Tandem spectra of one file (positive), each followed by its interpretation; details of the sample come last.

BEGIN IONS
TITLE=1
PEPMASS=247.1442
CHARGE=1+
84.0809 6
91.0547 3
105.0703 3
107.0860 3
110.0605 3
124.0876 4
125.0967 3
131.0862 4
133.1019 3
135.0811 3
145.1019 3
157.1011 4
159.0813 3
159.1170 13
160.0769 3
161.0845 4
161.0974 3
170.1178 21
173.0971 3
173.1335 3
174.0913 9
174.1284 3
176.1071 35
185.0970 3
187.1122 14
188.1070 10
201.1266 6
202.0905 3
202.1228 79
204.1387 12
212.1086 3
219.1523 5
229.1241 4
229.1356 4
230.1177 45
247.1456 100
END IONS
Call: Ion formula C14H19N2O2+; adduct and structure open. Estimated probability 0.99. It comes off at 5.6 min.
Peaks:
- 84.0809 = C5H10N+
- 107.0860 = C8H11+
- 131.0862 = C10H11+
- 135.0811 = C9H11O+
- 145.1019 = C11H13+
- 157.1011 = C12H13+
- 159.1170 = C12H15+
- 170.1178 = C9H16NO2+
- 174.0913 = C11H12NO+
- 174.1284 = C12H16N+
- 176.1071 = C11H14NO+
- 187.1122 = C13H15O+
- 188.1070 = C12H14NO+
- 202.1228 = C13H16NO+
- 204.1387 = C13H18NO+
- 230.1177 = C14H16NO2+
- 247.1456 = C14H19N2O2+ precursor

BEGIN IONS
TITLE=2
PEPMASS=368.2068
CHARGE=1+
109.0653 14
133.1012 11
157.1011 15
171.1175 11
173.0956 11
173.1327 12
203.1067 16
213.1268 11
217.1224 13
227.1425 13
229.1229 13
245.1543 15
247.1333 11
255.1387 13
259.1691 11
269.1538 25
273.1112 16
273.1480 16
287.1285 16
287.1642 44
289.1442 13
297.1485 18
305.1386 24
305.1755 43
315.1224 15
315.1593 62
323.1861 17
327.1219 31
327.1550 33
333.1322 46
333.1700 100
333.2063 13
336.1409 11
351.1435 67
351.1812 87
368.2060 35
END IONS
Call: C19H30NO6+; most likely C19H26O6 as [M+NH4]+. No structure assigned. Estimated probability 0.96. It comes off at 5.4 min.
Peaks:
- 109.0653 = C7H9O+
- 133.1012 = C10H13+
- 157.1011 = C12H13+
- 171.1175 = C13H15+
- 173.0956 = C12H13O+
- 173.1327 = C13H17+
- 203.1067 = C13H15O2+
- 217.1224 = C14H17O2+
- 227.1425 = C16H19O+
- 245.1543 = C16H21O2+
- 247.1333 = C15H19O3+
- 255.1387 = C17H19O2+
- 259.1691 = C17H23O2+
- 269.1538 = C18H21O2+
- 273.1112 = C16H17O4+
- 273.1480 = C17H21O3+
- 287.1285 = C17H19O4+
- 287.1642 = C18H23O3+
- 289.1442 = C17H21O4+
- 297.1485 = C19H21O3+
- 305.1386 = C17H21O5+
- 305.1755 = C18H25O4+
- 315.1593 = C19H23O4+
- 323.1861 = C18H27O5+
- 333.1700 = C19H25O5+
- 351.1812 = C19H27O6+
- 368.2060 = C19H30NO6+ precursor

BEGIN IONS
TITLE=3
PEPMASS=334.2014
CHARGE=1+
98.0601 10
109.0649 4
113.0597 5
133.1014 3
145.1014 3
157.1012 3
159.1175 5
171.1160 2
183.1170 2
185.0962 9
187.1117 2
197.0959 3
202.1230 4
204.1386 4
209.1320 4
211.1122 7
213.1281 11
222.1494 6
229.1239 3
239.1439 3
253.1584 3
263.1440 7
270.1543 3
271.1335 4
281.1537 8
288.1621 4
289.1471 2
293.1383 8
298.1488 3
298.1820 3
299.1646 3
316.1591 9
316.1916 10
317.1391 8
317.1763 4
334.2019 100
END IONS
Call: Ion formula C19H28NO4+; adduct and structure open. Estimated probability 0.97. It comes off at 5.6 min.
Peaks:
- 98.0601 = C5H8NO+
- 109.0649 = C7H9O+
- 113.0597 = C6H9O2+
- 133.1014 = C10H13+
- 145.1014 = C11H13+
- 157.1012 = C12H13+
- 159.1175 = C12H15+
- 171.1160 = C13H15+
- 183.1170 = C14H15+
- 185.0962 = C13H13O+
- 187.1117 = C13H15O+
- 202.1230 = C13H16NO+
- 204.1386 = C13H18NO+
- 209.1320 = C16H17+
- 213.1281 = C15H17O+
- 222.1494 = C13H20NO2+
- 239.1439 = C17H19O+
- 253.1584 = C18H21O+
- 263.1440 = C19H19O+
- 271.1335 = C17H19O3+
- 281.1537 = C19H21O2+
- 299.1646 = C19H23O3+
- 316.1916 = C19H26NO3+
- 334.2019 = C19H28NO4+ precursor

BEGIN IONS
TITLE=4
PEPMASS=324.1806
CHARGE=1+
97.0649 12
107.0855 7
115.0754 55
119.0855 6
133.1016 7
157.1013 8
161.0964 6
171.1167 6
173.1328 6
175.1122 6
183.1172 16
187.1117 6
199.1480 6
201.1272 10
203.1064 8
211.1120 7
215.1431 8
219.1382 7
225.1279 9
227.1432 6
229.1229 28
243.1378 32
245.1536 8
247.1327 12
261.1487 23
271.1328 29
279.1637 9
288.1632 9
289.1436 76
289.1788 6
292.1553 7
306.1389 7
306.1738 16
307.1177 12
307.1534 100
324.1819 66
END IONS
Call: Ion formula C17H26NO5+; adduct and structure open. Estimated probability 1.00. It comes off at 5.6 min.
Peaks:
- 97.0649 = C6H9O+
- 107.0855 = C8H11+
- 115.0754 = C6H11O2+
- 119.0855 = C9H11+
- 133.1016 = C10H13+
- 157.1013 = C12H13+
- 161.0964 = C11H13O+
- 171.1167 = C13H15+
- 173.1328 = C13H17+
- 175.1122 = C12H15O+
- 183.1172 = C14H15+
- 187.1117 = C13H15O+
- 199.1480 = C15H19+
- 201.1272 = C14H17O+
- 203.1064 = C13H15O2+
- 211.1120 = C15H15O+
- 215.1431 = C15H19O+
- 219.1382 = C14H19O2+
- 225.1279 = C16H17O+
- 227.1432 = C16H19O+
- 229.1229 = C15H17O2+
- 243.1378 = C16H19O2+
- 245.1536 = C16H21O2+
- 247.1327 = C15H19O3+
- 261.1487 = C16H21O3+
- 271.1328 = C17H19O3+
- 289.1436 = C17H21O4+
- 292.1553 = C16H22NO4+
- 307.1534 = C17H23O5+
- 324.1819 = C17H26NO5+ precursor

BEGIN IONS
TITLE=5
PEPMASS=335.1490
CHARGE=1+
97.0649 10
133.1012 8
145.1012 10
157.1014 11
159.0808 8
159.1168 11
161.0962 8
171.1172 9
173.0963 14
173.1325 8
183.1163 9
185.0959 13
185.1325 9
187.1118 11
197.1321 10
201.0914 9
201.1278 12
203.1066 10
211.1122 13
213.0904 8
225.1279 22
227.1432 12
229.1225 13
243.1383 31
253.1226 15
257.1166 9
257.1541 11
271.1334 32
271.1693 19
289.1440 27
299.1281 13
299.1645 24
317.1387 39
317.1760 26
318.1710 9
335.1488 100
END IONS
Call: C18H23O6+; most likely C18H22O6 as [M+H]+. No structure assigned. Estimated probability 0.74. It comes off at 5.6 min.
Peaks:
- 97.0649 = C6H9O+
- 133.1012 = C10H13+
- 145.1012 = C11H13+
- 157.1014 = C12H13+
- 159.0808 = C11H11O+
- 159.1168 = C12H15+
- 161.0962 = C11H13O+
- 171.1172 = C13H15+
- 173.0963 = C12H13O+
- 173.1325 = C13H17+
- 183.1163 = C14H15+
- 185.0959 = C13H13O+
- 185.1325 = C14H17+
- 187.1118 = C13H15O+
- 197.1321 = C15H17+
- 201.0914 = C13H13O2+
- 201.1278 = C14H17O+
- 203.1066 = C13H15O2+
- 211.1122 = C15H15O+
- 213.0904 = C14H13O2+
- 225.1279 = C16H17O+
- 227.1432 = C16H19O+
- 229.1225 = C15H17O2+
- 243.1383 = C16H19O2+
- 253.1226 = C17H17O2+
- 257.1166 = C16H17O3+
- 257.1541 = C17H21O2+
- 271.1334 = C17H19O3+
- 289.1440 = C17H21O4+
- 299.1281 = C18H19O4+
- 317.1387 = C18H21O5+
- 335.1488 = C18H23O6+ precursor

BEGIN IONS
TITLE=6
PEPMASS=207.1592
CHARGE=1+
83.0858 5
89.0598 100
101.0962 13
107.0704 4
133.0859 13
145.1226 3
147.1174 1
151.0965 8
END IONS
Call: Ion formula C10H23O4+; adduct and structure open. Class: Organooxygen compounds. Estimated probability 1.00. It comes off at 5.3 min.
Peaks:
- 83.0858 = C6H11+
- 89.0598 = C4H9O2+
- 101.0962 = C6H13O+
- 107.0704 = C4H11O3+
- 133.0859 = C6H13O3+
- 151.0965 = C6H15O4+

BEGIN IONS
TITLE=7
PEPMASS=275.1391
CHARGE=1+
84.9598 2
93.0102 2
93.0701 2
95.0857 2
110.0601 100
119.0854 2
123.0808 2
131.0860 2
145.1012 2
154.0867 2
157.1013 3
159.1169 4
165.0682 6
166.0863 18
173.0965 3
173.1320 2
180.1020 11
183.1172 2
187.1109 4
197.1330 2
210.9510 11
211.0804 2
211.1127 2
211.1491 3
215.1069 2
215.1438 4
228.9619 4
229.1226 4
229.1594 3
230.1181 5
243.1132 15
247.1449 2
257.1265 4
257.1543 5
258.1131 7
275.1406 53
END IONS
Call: Ion formula C15H19N2O3+; adduct and structure open. Estimated probability 0.99. It comes off at 5.4 min.
Peaks:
- 110.0601 = C6H8NO+
- 166.0863 = C9H12NO2+
- 180.1020 = C10H14NO2+
- 187.1109 = C13H15O+
- 230.1181 = C14H16NO2+
- 243.1132 = C14H15N2O2+
- 258.1131 = C15H16NO3+
- 275.1406 = C15H19N2O3+ precursor

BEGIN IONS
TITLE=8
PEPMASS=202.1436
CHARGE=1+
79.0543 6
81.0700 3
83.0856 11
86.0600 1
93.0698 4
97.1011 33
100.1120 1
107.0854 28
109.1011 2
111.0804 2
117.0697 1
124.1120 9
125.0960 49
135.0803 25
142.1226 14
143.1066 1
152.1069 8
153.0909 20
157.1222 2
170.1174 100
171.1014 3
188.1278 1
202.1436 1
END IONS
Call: Ion formula C10H20NO3+; adduct and structure open. Class: Fatty Acyls. Estimated probability 1.00. It comes off at 5.6 min.
Peaks:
- 79.0543 = C6H7+
- 83.0856 = C6H11+
- 93.0698 = C7H9+
- 97.1011 = C7H13+
- 107.0854 = C8H11+
- 124.1120 = C8H14N+
- 125.0960 = C8H13O+
- 135.0803 = C9H11O+
- 142.1226 = C8H16NO+
- 152.1069 = C9H14NO+
- 153.0909 = C9H13O2+
- 170.1174 = C9H16NO2+
- 202.1436 = C10H20NO3+ precursor

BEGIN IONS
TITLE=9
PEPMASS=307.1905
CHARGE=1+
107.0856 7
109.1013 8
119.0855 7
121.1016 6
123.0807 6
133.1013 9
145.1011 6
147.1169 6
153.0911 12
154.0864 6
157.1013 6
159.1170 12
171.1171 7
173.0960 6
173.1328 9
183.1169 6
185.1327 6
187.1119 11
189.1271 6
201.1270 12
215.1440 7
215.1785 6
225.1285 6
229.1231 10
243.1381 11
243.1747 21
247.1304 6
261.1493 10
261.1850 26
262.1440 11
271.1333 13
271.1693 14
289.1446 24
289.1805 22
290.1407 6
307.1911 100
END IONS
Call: Ion formula C18H27O4+; adduct and structure open. Estimated probability 0.99. It comes off at 5.5 min.
Peaks:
- 107.0856 = C8H11+
- 109.1013 = C8H13+
- 119.0855 = C9H11+
- 121.1016 = C9H13+
- 123.0807 = C8H11O+
- 133.1013 = C10H13+
- 145.1011 = C11H13+
- 147.1169 = C11H15+
- 153.0911 = C9H13O2+
- 157.1013 = C12H13+
- 159.1170 = C12H15+
- 171.1171 = C13H15+
- 173.0960 = C12H13O+
- 173.1328 = C13H17+
- 185.1327 = C14H17+
- 187.1119 = C13H15O+
- 189.1271 = C13H17O+
- 201.1270 = C14H17O+
- 215.1440 = C15H19O+
- 229.1231 = C15H17O2+
- 243.1381 = C16H19O2+
- 243.1747 = C17H23O+
- 261.1493 = C16H21O3+
- 261.1850 = C17H25O2+
- 271.1693 = C18H23O2+
- 289.1805 = C18H25O3+
- 307.1911 = C18H27O4+ precursor

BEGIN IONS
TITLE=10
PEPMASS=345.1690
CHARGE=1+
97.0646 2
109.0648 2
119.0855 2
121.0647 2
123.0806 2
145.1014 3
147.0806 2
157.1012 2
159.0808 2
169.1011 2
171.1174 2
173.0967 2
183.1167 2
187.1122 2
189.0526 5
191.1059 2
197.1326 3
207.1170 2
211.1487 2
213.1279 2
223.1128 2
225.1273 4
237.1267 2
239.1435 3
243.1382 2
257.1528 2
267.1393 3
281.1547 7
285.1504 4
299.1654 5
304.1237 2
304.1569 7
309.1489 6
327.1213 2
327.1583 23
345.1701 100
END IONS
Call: Ion formula C20H25O5+; adduct and structure open. Estimated probability 0.99. It comes off at 5.5 min.
Peaks:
- 97.0646 = C6H9O+
- 109.0648 = C7H9O+
- 119.0855 = C9H11+
- 121.0647 = C8H9O+
- 123.0806 = C8H11O+
- 145.1014 = C11H13+
- 147.0806 = C10H11O+
- 157.1012 = C12H13+
- 159.0808 = C11H11O+
- 169.1011 = C13H13+
- 171.1174 = C13H15+
- 173.0967 = C12H13O+
- 183.1167 = C14H15+
- 187.1122 = C13H15O+
- 191.1059 = C12H15O2+
- 197.1326 = C15H17+
- 207.1170 = C16H15+
- 211.1487 = C16H19+
- 213.1279 = C15H17O+
- 225.1273 = C16H17O+
- 237.1267 = C17H17O+
- 239.1435 = C17H19O+
- 243.1382 = C16H19O2+
- 257.1528 = C17H21O2+
- 281.1547 = C19H21O2+
- 299.1654 = C19H23O3+
- 309.1489 = C20H21O3+
- 327.1583 = C20H23O4+
- 345.1701 = C20H25O5+ precursor

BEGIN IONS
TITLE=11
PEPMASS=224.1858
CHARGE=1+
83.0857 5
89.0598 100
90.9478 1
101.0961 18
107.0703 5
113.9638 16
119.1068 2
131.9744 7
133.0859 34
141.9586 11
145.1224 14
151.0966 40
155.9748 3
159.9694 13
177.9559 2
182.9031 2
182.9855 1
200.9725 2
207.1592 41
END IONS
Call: Triethylene glycol monobutyl ether, CCCCOCCOCCOCCO; C10H22O4, [M+NH4]+. No standard was run. Class: Organooxygen compounds. Estimated probability 0.99. It comes off at 5.3 min.
Ranked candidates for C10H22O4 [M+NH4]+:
- Triethylene glycol monobutyl ether, CCCCOCCOCCOCCO (99%)
- not listed (1%)
Peaks:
- 83.0857 = C6H11+
- 89.0598 = C4H9O2+ (piece *CCOCCO)
- 101.0961 = C6H13O+ (piece *CCOCCCC)
- 107.0703 = C4H11O3+ (piece *OCCOCCO)
- 145.1224 = C8H17O2+ (piece *CCOCCOCCCC)
- 151.0966 = C6H15O4+ (piece *OCCOCCOCCO)
- 207.1592 = C10H23O4+

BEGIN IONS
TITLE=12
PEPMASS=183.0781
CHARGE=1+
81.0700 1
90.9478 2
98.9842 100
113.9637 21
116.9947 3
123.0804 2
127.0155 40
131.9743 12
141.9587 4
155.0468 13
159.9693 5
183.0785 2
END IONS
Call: Triethyl phosphate, CCOP(=O)(OCC)OCC; C6H15O4P, [M+H]+. No standard was run. Class: Organic phosphoric acids and derivatives. Estimated probability 0.97. It comes off at 5.4 min.
Ranked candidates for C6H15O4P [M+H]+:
- Triethyl phosphate, CCOP(=O)(OCC)OCC (97%)
- not listed (3%)
Peaks:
- 98.9842 = H4O4P+
- 127.0155 = C2H8O4P+
- 155.0468 = C4H12O4P+
- 183.0785 = C6H16O4P+ precursor

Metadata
Source given for the study: environmental samples
Instrument: Q Exactive
Preparation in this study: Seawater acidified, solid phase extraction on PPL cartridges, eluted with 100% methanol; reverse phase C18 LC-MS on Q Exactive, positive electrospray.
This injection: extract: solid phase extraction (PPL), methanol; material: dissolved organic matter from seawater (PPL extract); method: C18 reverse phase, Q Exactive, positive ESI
Dataset: Lab ETNP 2017 and 2018
Keywords: DOM, marine metabolomes
Repository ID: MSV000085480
